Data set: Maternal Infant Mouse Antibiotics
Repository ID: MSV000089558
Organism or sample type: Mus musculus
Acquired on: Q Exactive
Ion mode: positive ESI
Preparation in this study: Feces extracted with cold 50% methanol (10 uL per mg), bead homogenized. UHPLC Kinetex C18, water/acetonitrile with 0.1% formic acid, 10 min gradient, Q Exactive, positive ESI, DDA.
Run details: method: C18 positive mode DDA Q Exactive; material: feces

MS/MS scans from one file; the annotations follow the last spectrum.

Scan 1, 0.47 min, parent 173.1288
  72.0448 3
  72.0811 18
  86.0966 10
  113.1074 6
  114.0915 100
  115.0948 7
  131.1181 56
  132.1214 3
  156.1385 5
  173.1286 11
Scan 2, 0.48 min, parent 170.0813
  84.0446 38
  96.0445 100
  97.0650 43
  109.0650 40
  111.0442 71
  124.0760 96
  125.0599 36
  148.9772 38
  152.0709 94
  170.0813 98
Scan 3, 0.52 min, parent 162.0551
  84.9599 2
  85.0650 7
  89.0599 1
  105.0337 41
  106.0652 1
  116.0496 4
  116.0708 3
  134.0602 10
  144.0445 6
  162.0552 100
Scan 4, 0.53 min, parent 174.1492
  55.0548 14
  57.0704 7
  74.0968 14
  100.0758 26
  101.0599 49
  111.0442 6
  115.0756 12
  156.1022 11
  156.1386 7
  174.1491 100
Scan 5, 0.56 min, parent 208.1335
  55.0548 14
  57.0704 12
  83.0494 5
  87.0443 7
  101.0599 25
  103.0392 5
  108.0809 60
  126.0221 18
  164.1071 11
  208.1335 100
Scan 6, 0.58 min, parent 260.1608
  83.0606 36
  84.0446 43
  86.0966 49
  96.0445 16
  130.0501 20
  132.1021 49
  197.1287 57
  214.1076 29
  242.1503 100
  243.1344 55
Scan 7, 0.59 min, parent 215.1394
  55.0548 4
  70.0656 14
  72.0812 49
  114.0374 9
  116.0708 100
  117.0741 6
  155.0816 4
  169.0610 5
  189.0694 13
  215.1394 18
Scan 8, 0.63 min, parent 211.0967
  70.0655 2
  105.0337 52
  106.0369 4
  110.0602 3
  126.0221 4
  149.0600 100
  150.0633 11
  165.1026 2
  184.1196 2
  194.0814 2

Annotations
1 (173.1288): Neutral formula C8H16N2O2 ([M+H]+); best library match N-(4-acetamidobutyl)acetamide, SMILES CC(=O)NCCCCNC(C)=O. Stereochemistry is not determined.
2 (170.0813): Likely formula C8H11NO3 ([M+H]+, ion C8H12NO3+).
3 (162.0551): Likely formula C9H7NO2 ([M+H]+, ion C9H8NO2+).
4 (174.1492): Likely formula C9H19NO2 ([M+H]+, ion C9H20NO2+).
5 (208.1335): The ion is C12H18NO2+.
6 (260.1608): Likely formula C11H21N3O4 ([M+H]+, ion C11H22N3O4+).
Ranked candidates for C11H21N3O4 [M+H]+: Gln-Ile, CCC(C)C(NC(=O)C(N)CCC(N)=O)C(=O)O: 10% | Gln-Leu, CC(C)CC(NC(=O)C(N)CCC(N)=O)C(=O)O: 6% | something else: 84%
7 (215.1394): C10H18N2O3, [M+H]+: Valylproline or an isomer (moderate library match). C(N)(C(=O)N1CCCC1C(=O)O)C(C)C
8 (211.0967): Likely formula C11H14O4 ([M+H]+, ion C11H15O4+).
Ranked candidates for C11H14O4 [M+H]+: 2-(2-Hydroxyethoxy)ethyl benzoate, O=C(OCCOCCO)c1ccccc1: 56% | something else: 44%
